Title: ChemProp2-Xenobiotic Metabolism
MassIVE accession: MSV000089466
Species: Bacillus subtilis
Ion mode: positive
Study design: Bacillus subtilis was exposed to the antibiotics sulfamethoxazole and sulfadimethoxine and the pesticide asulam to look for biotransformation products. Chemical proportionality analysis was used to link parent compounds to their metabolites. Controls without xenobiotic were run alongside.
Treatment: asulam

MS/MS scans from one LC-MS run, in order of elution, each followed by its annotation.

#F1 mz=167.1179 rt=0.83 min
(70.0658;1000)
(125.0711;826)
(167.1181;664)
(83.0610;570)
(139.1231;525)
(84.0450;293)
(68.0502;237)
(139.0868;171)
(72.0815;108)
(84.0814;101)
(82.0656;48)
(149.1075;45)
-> Composition C9H15N2O+; not identified further. Possibly formed in the source. Estimated probability 1.00.
Peak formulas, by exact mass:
  68.0502 = C4H6N+ (loss of C5H9NO)
  70.0658 = C4H8N+ (loss of C5H7NO)
  72.0815 = C4H10N+ (loss of C5H5NO)
  82.0656 = C5H8N+ (loss of C4H7NO)
  83.0610 = C4H7N2+ (loss of C5H8O)
  84.0450 = C4H6NO+ (loss of C5H9N)
  84.0814 = C5H10N+ (loss of C4H5NO)
  125.0711 = C6H9N2O+ (loss of C3H6)
  139.0868 = C7H11N2O+ (loss of C2H4)
  139.1231 = C8H15N2+ (loss of CO)
  149.1075 = C9H13N2+ (loss of H2O)
  167.1181 = C9H15N2O+ precursor

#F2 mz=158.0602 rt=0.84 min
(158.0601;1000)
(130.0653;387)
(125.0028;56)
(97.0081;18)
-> Composition C10H8NO+; not identified further. Likely class: Indoles and derivatives. Estimated probability 0.99.
Peak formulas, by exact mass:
  130.0653 = C9H8N+ (loss of CO)
  158.0601 = C10H8NO+ precursor

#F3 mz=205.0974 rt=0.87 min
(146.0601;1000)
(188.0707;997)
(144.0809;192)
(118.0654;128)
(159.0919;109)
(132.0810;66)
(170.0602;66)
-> Level 2: Tryptophan | C11H12N2O2 | [M+H]+ | NC(Cc1c[nH]c2ccccc12)C(=O)O The spectrum does not separate it from O=C(O)CNCc1c[nH]c2ccccc12. Class: Organoheterocyclic compounds / Indoles and derivatives.
Peak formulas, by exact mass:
  118.0654 = C8H8N+ (loss of C3H5NO2)
  132.0810 = C9H10N+ (loss of C2H3NO2)
  144.0809 = C10H10N+ (loss of CH3NO2)
  146.0601 = C9H8NO+ (loss of C2H5NO)
  159.0919 = C10H11N2+ (loss of CH2O2)
  170.0602 = C11H8NO+ (loss of H2O + NH3)
  188.0707 = C11H10NO2+ (loss of NH3)

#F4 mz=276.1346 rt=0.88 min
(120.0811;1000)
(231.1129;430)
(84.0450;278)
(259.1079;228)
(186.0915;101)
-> Composition C14H18N3O3+; not identified further. Likely class: Carboxylic acids and derivatives. Estimated probability 1.00.
Peak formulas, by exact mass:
  84.0450 = C4H6NO+ (loss of C10H12N2O2)
  120.0811 = C8H10N+ (loss of C6H8N2O3)
  186.0915 = C12H12NO+ (loss of C2H6N2O2)
  231.1129 = C13H15N2O2+ (loss of CH3NO)
  259.1079 = C14H15N2O3+ (loss of NH3)
Chance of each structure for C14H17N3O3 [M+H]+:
  Cyclo(S-Phe-S-Gln), NC(=O)CCC1NC(=O)C(Cc2ccccc2)NC1=O, p=0.30
  other, p=0.70

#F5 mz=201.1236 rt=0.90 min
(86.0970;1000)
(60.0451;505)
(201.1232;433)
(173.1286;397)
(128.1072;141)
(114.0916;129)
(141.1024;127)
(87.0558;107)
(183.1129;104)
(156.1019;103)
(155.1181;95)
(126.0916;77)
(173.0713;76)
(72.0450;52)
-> Ion C9H17N2O3+, likely [M+H]+ of C9H16N2O3; structure open. Likely class: Carboxylic acids and derivatives. Estimated probability 0.90.
Peak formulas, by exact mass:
  60.0451 = C2H6NO+ (loss of C7H11NO2)
  72.0450 = C3H6NO+ (loss of C6H11NO2)
  86.0970 = C5H12N+ (loss of C4H5NO3)
  87.0558 = C3H7N2O+ (loss of C6H10O2)
  114.0916 = C6H12NO+ (loss of C3H5NO2)
  126.0916 = C7H12NO+ (loss of C2H5NO2)
  128.1072 = C7H14NO+ (loss of C2H3NO2)
  141.1024 = C7H13N2O+ (loss of C2H4O2)
  155.1181 = C8H15N2O+ (loss of CH2O2)
  156.1019 = C8H14NO2+ (loss of CH3NO)
  173.1286 = C8H17N2O2+ (loss of CO)
  183.1129 = C9H15N2O2+ (loss of H2O)
  201.1232 = C9H17N2O3+ precursor
Chance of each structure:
  CC(C)CC1N=C(O)C(CO)N=C1O as [M+H]+, p=0.30
  Cyclo-(Ile-Ser), CCC(C)C1NC(=O)C(CO)NC1=O as [M+H]+, p=0.14
  Serylleucine, CC(C)CC(NC(=O)C(N)CO)C(=O)O as [M+H-H2O]+, p=0.05
  other, p=0.51

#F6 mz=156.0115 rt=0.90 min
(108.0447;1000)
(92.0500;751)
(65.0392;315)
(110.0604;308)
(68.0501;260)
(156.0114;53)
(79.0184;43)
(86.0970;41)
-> Composition C6H6NO2S+; not identified further. Likely class: Benzene and substituted derivatives. Possibly formed in the source. Estimated probability 1.00.
Peak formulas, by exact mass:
  65.0392 = C5H5+ (loss of CHNO2S)
  68.0501 = C4H6N+ (loss of C2O2S)
  79.0184 = C5H3O+ (loss of CH3NOS)
  92.0500 = C6H6N+ (loss of O2S)
  108.0447 = C6H6NO+ (loss of OS)
  156.0114 = C6H6NO2S+ precursor

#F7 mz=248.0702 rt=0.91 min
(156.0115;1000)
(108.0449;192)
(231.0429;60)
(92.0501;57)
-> Asulam, COC(=O)NS(=O)(=O)c1ccc(N)cc1; C8H10N2O4S, [M+NH4]+. No standard was run. Likely class: Benzene and substituted derivatives. Estimated probability 0.97.
Peak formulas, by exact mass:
  92.0501 = C6H6N+ from *c1ccc(N)cc1
  108.0449 = C6H6NO+ (loss of C2H8N2O3S)
  156.0115 = C6H6NO2S+ from *S(=O)(=O)c1ccc(N)cc1
Chance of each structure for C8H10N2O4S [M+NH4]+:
  Asulam, COC(=O)NS(=O)(=O)c1ccc(N)cc1, p=0.97
  other, p=0.03

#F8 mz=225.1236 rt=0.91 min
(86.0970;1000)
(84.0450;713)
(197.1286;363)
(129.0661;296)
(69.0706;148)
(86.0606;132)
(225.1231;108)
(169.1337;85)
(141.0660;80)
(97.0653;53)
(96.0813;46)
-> Composition C11H17N2O3+; not identified further. Likely class: Carboxylic acids and derivatives. Estimated probability 1.00.
Peak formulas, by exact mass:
  69.0706 = C5H9+ (loss of C6H8N2O3)
  84.0450 = C4H6NO+ (loss of C7H11NO2)
  86.0606 = C4H8NO+ (loss of C7H9NO2)
  86.0970 = C5H12N+ (loss of C6H5NO3)
  96.0813 = C6H10N+ (loss of C5H7NO3)
  97.0653 = C6H9O+ (loss of C5H8N2O2)
  129.0661 = C5H9N2O2+ (loss of C6H8O)
  141.0660 = C6H9N2O2+ (loss of C5H8O)
  169.1337 = C9H17N2O+ (loss of C2O2)
  197.1286 = C10H17N2O2+ (loss of CO)
  225.1231 = C11H17N2O3+ precursor

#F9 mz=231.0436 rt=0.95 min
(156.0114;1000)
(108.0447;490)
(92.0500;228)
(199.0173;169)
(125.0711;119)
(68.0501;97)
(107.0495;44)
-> Asulam, C8H10N2O4S, [M+H]+, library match (level 2). SMILES N(C(=O)OC)S(=O)(=O)c1ccc(N)cc1.
Peak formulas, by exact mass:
  68.0501 = C4H6N+ (loss of C4H5NO4S)
  92.0500 = C6H6N+ from *c1ccc(N)cc1
  108.0447 = C6H6NO+ (loss of C2H5NO3S)
  156.0114 = C6H6NO2S+ from *S(=O)(=O)c1ccc(N)cc1

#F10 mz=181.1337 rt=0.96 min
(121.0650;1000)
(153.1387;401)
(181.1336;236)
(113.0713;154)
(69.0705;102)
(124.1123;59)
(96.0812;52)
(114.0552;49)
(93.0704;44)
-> Composition C10H17N2O+; not identified further. Estimated probability 0.99.
Peak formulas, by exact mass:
  69.0705 = C5H9+ (loss of C5H8N2O)
  93.0704 = C7H9+ (loss of C3H8N2O)
  96.0812 = C6H10N+ (loss of C4H7NO)
  113.0713 = C5H9N2O+ (loss of C5H8)
  121.0650 = C8H9O+ (loss of C2H8N2)
  124.1123 = C8H14N+ (loss of C2H3NO)
  153.1387 = C9H17N2+ (loss of CO)
  181.1336 = C10H17N2O+ precursor

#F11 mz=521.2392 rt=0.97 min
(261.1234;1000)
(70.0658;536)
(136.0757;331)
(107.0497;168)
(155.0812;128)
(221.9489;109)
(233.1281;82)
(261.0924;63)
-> Composition C28H33N4O6+; not identified further. Likely class: Carboxylic acids and derivatives. Estimated probability 1.00.
Peak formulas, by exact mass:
  70.0658 = C4H8N+
  107.0497 = C7H7O+
  136.0757 = C8H10NO+
  155.0812 = C7H11N2O2+
  233.1281 = C13H17N2O2+
  261.0924 = C18H13O2+
  261.1234 = C14H17N2O3+

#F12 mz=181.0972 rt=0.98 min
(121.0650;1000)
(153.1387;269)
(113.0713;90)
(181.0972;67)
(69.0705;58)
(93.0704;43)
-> Composition C9H13N2O2+; not identified further. Estimated probability 1.00.
Peak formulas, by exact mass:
  69.0705 = C5H9+ (loss of C4H4N2O2)
  93.0704 = C7H9+ (loss of C2H4N2O2)
  113.0713 = C5H9N2O+ (loss of C4H4O)
  121.0650 = C8H9O+ (loss of CH4N2O)
  181.0972 = C9H13N2O2+ precursor

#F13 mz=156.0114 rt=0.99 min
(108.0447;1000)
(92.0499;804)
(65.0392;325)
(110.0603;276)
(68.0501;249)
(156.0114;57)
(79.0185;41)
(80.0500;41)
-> Composition C6H6NO2S+; not identified further. Likely class: Benzene and substituted derivatives. Possibly formed in the source. Estimated probability 1.00.
Peak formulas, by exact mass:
  65.0392 = C5H5+ (loss of CHNO2S)
  68.0501 = C4H6N+ (loss of C2O2S)
  79.0185 = C5H3O+ (loss of CH3NOS)
  80.0500 = C5H6N+ (loss of CO2S)
  92.0499 = C6H6N+ (loss of O2S)
  108.0447 = C6H6NO+ (loss of OS)
  156.0114 = C6H6NO2S+ precursor

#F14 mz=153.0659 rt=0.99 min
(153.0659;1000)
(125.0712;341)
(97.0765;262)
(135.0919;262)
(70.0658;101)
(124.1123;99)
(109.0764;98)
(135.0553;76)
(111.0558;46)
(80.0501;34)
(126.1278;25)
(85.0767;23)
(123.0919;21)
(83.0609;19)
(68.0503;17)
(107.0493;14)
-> Composition C7H9N2O2+; not identified further. Estimated probability 0.96.
Peak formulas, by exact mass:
  68.0503 = C4H6N+ (loss of C3H3NO2)
  70.0658 = C4H8N+ (loss of C3HNO2)
  80.0501 = C5H6N+ (loss of C2H3NO2)
  83.0609 = C4H7N2+ (loss of C3H2O2)
  97.0765 = C5H9N2+ (loss of C2O2)
  109.0764 = C6H9N2+ (loss of CO2)
  111.0558 = C5H7N2O+ (loss of C2H2O)
  125.0712 = C6H9N2O+ (loss of CO)
  135.0553 = C7H7N2O+ (loss of H2O)
  153.0659 = C7H9N2O2+ precursor

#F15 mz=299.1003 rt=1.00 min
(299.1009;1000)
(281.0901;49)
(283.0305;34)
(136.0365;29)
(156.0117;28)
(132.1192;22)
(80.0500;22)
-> Composition C14H16N2NaO4+; not identified further. This ion alone may not settle the call. Estimated probability 0.91.
Peak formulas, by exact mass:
  80.0500 = C5H6N+
  136.0365 = C5H7NNaO2+ (loss of C9H9NO2)
  281.0901 = C14H14N2NaO3+ (loss of H2O)
  299.1009 = C14H16N2NaO4+ precursor

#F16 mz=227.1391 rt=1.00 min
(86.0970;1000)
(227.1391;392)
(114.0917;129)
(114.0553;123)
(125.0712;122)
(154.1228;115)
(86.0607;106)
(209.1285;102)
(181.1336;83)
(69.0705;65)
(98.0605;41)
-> Ion C11H19N2O3+, likely [M+H]+ of C11H18N2O3; structure open. Likely class: Carboxylic acids and derivatives. Estimated probability 0.83.
Peak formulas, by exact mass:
  69.0705 = C5H9+ (loss of C6H10N2O3)
  86.0607 = C4H8NO+ (loss of C7H11NO2)
  86.0970 = C5H12N+ (loss of C6H7NO3)
  98.0605 = C5H8NO+ (loss of C6H11NO2)
  114.0553 = C5H8NO2+ (loss of C6H11NO)
  114.0917 = C6H12NO+ (loss of C5H7NO2)
  125.0712 = C6H9N2O+ (loss of C5H10O2)
  154.1228 = C9H16NO+ (loss of C2H3NO2)
  181.1336 = C10H17N2O+ (loss of CH2O2)
  209.1285 = C11H17N2O2+ (loss of H2O)
  227.1391 = C11H19N2O3+ precursor
Chance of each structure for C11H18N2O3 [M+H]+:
  cyclo(L-Leu-L-4-Hyp), CC(C)CC1NC(=O)C2CC(O)CN2C1=O, p=0.15
  CC(C)CC1NC(=O)C2C(O)CCN2C1=O, p=0.11
  CCC(C)C1NC(=O)C2CC(O)CN2C1=O, p=0.06
  CCC(C)C1NC(=O)C2C(O)CCN2C1=O, p=0.04
  CC(C)CC1N=C(O)C2CCC(O)N2C1=O, p=0.03
  other, p=0.61

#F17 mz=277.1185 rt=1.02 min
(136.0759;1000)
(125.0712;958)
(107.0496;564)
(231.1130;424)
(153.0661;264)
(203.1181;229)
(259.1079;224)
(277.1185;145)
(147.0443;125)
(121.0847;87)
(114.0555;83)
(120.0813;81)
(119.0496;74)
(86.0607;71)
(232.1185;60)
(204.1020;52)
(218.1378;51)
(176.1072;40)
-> Ion C14H17N2O4+, likely [M+H]+ of C14H16N2O4; structure open. Likely class: Carboxylic acids and derivatives. Estimated probability 0.99.
Peak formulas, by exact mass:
  86.0607 = C4H8NO+ (loss of C10H9NO3)
  107.0496 = C7H7O+ (loss of C7H10N2O3)
  114.0555 = C5H8NO2+ (loss of C9H9NO2)
  119.0496 = C8H7O+ (loss of C6H10N2O3)
  120.0813 = C8H10N+ (loss of C6H7NO4)
  125.0712 = C6H9N2O+ (loss of C8H8O3)
  136.0759 = C8H10NO+ (loss of C6H7NO3)
  147.0443 = C9H7O2+ (loss of C5H10N2O2)
  153.0661 = C7H9N2O2+ (loss of C7H8O2)
  176.1072 = C11H14NO+ (loss of C3H3NO3)
  203.1181 = C12H15N2O+ (loss of C2H2O3)
  204.1020 = C12H14NO2+ (loss of C2H3NO2)
  231.1130 = C13H15N2O2+ (loss of CH2O2)
  259.1079 = C14H15N2O3+ (loss of H2O)
  277.1185 = C14H17N2O4+ precursor

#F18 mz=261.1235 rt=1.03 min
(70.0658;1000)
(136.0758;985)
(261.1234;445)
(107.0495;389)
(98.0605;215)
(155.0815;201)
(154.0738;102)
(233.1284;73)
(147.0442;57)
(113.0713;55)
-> C14H16N2O3, seen as [M+H]+. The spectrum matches cyclo(tyrosyl-prolyl), O=C1C(Cc2ccc(O)cc2)N=C(O)C2CCCN12 (MSI level 2). (Organic acids and derivatives > Carboxylic acids and derivatives).
Peak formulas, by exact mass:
  70.0658 = C4H8N+ pyrrolinium (proline/pyrrolidine immonium)
  98.0605 = C5H8NO+ (loss of C9H9NO2)
  107.0495 = C7H7O+ hydroxybenzyl
  113.0713 = C5H9N2O+ (loss of C9H8O2)
  136.0758 = C8H10NO+ tyrosine immonium
  147.0442 = C9H7O2+ (loss of C5H10N2O)
  154.0738 = C7H10N2O2+•
  155.0815 = C7H11N2O2+ from *C1N=C(O)C2CCCN2C1=O
  233.1284 = C13H17N2O2+ (loss of CO)
  261.1234 = C14H17N2O3+ precursor

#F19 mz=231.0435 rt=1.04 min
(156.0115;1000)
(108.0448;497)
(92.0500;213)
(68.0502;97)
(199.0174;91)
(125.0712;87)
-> Level 2: Asulam | C8H10N2O4S | [M+H]+ | COC(=O)NS(=O)(=O)c1ccc(N)cc1.
Peak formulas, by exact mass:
  68.0502 = C4H6N+ (loss of C4H5NO4S)
  92.0500 = C6H6N+ from *c1ccc(N)cc1
  108.0448 = C6H6NO+ (loss of C2H5NO3S)
  156.0115 = C6H6NO2S+ from *S(=O)(=O)c1ccc(N)cc1

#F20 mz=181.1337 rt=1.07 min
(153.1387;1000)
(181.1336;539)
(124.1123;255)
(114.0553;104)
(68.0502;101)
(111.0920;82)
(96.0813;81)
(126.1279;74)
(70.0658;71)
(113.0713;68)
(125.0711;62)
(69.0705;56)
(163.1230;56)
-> Composition C10H17N2O+; not identified further. Estimated probability 1.00.
Peak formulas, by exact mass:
  68.0502 = C4H6N+ (loss of C6H11NO)
  69.0705 = C5H9+ (loss of C5H8N2O)
  70.0658 = C4H8N+ (loss of C6H9NO)
  96.0813 = C6H10N+ (loss of C4H7NO)
  111.0920 = C6H11N2+ (loss of C4H6O)
  113.0713 = C5H9N2O+ (loss of C5H8)
  124.1123 = C8H14N+ (loss of C2H3NO)
  125.0711 = C6H9N2O+ (loss of C4H8)
  126.1279 = C8H16N+ (loss of C2HNO)
  153.1387 = C9H17N2+ (loss of CO)
  163.1230 = C10H15N2+ (loss of H2O)
  181.1336 = C10H17N2O+ precursor

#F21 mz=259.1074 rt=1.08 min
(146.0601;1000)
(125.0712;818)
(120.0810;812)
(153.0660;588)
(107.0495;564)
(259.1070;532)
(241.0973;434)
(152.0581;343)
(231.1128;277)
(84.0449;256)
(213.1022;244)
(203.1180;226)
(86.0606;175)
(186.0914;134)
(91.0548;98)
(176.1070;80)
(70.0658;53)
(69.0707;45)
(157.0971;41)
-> Composition C14H15N2O3+; not identified further. Likely class: Carboxylic acids and derivatives. Estimated probability 0.99.
Peak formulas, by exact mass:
  69.0707 = C5H9+ (loss of C9H6N2O3)
  70.0658 = C4H8N+ (loss of C10H7NO3)
  84.0449 = C4H6NO+ (loss of C10H9NO2)
  86.0606 = C4H8NO+ (loss of C10H7NO2)
  91.0548 = C7H7+ (loss of C7H8N2O3)
  107.0495 = C7H7O+ (loss of C7H8N2O2)
  120.0810 = C8H10N+ (loss of C6H5NO3)
  125.0712 = C6H9N2O+ (loss of C8H6O2)
  146.0601 = C9H8NO+ (loss of C5H7NO2)
  152.0581 = C7H8N2O2+•
  153.0660 = C7H9N2O2+ (loss of C7H6O)
  176.1070 = C11H14NO+ (loss of C3HNO2)
  186.0914 = C12H12NO+ (loss of C2H3NO2)
  203.1180 = C12H15N2O+ (loss of C2O2)
  213.1022 = C13H13N2O+ (loss of CH2O2)
  231.1128 = C13H15N2O2+ (loss of CO)
  241.0973 = C14H13N2O2+ (loss of H2O)
  259.1070 = C14H15N2O3+ precursor

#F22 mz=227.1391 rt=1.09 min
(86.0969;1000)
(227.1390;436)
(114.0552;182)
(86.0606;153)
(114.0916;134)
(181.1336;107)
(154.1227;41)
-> Ion C11H19N2O3+, likely [M+H]+ of C11H18N2O3; structure open. Likely class: Carboxylic acids and derivatives. Estimated probability 0.84.
Peak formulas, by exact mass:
  86.0606 = C4H8NO+ (loss of C7H11NO2)
  86.0969 = C5H12N+ (loss of C6H7NO3)
  114.0552 = C5H8NO2+ (loss of C6H11NO)
  114.0916 = C6H12NO+ (loss of C5H7NO2)
  154.1227 = C9H16NO+ (loss of C2H3NO2)
  181.1336 = C10H17N2O+ (loss of CH2O2)
  227.1390 = C11H19N2O3+ precursor
Chance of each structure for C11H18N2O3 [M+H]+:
  cyclo(L-Leu-L-4-Hyp), CC(C)CC1NC(=O)C2CC(O)CN2C1=O, p=0.15
  CC(C)CC1NC(=O)C2C(O)CCN2C1=O, p=0.11
  CCC(C)C1NC(=O)C2CC(O)CN2C1=O, p=0.06
  CCC(C)C1NC(=O)C2C(O)CCN2C1=O, p=0.04
  CC(C)CC1N=C(O)C2CCC(O)N2C1=O, p=0.03
  other, p=0.61

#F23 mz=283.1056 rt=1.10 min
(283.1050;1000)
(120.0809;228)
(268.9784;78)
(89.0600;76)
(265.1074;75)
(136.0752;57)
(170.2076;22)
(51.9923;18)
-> [M+Na]+ of C14H16N2O3: cyclo(tyrosyl-prolyl), O=C1NC(Cc2ccc(O)cc2)C(=O)N2CCCC12, or an isomer much like it. Likely class: Carboxylic acids and derivatives. This ion alone may not settle the call. Estimated probability 0.93.
Peak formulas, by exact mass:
  120.0809 = C8H10N+ (loss of C6H6NNaO3)
  136.0752 = C8H10NO+ (loss of C6H6NNaO2)
  283.1050 = C14H16N2NaO3+ precursor

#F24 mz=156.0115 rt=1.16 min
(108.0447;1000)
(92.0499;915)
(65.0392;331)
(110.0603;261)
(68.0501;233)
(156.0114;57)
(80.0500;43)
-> Composition C6H6NO2S+; not identified further. Likely class: Benzene and substituted derivatives. Possibly formed in the source. Estimated probability 1.00.
Peak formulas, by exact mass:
  65.0392 = C5H5+ (loss of CHNO2S)
  68.0501 = C4H6N+ (loss of C2O2S)
  80.0500 = C5H6N+ (loss of CO2S)
  92.0499 = C6H6N+ (loss of O2S)
  108.0447 = C6H6NO+ (loss of OS)
  156.0114 = C6H6NO2S+ precursor

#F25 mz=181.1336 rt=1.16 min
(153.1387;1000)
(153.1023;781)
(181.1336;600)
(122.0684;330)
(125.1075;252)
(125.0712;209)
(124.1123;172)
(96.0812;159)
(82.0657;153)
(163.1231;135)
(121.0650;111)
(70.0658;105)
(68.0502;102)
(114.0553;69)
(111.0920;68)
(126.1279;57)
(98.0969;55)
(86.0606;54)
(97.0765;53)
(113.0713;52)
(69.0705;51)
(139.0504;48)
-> Composition C10H17N2O+; not identified further. Likely class: Carboxylic acids and derivatives. Estimated probability 1.00.
Peak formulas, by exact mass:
  68.0502 = C4H6N+ (loss of C6H11NO)
  69.0705 = C5H9+ (loss of C5H8N2O)
  70.0658 = C4H8N+ (loss of C6H9NO)
  82.0657 = C5H8N+ (loss of C5H9NO)
  86.0606 = C4H8NO+ (loss of C6H9N)
  96.0812 = C6H10N+ (loss of C4H7NO)
  97.0765 = C5H9N2+ (loss of C5H8O)
  98.0969 = C6H12N+ (loss of C4H5NO)
  111.0920 = C6H11N2+ (loss of C4H6O)
  113.0713 = C5H9N2O+ (loss of C5H8)
  121.0650 = C8H9O+ (loss of C2H8N2)
  124.1123 = C8H14N+ (loss of C2H3NO)
  125.0712 = C6H9N2O+ (loss of C4H8)
  125.1075 = C7H13N2+ (loss of C3H4O)
  126.1279 = C8H16N+ (loss of C2HNO)
  153.1023 = C8H13N2O+ (loss of C2H4)
  153.1387 = C9H17N2+ (loss of CO)
  163.1231 = C10H15N2+ (loss of H2O)
  181.1336 = C10H17N2O+ precursor
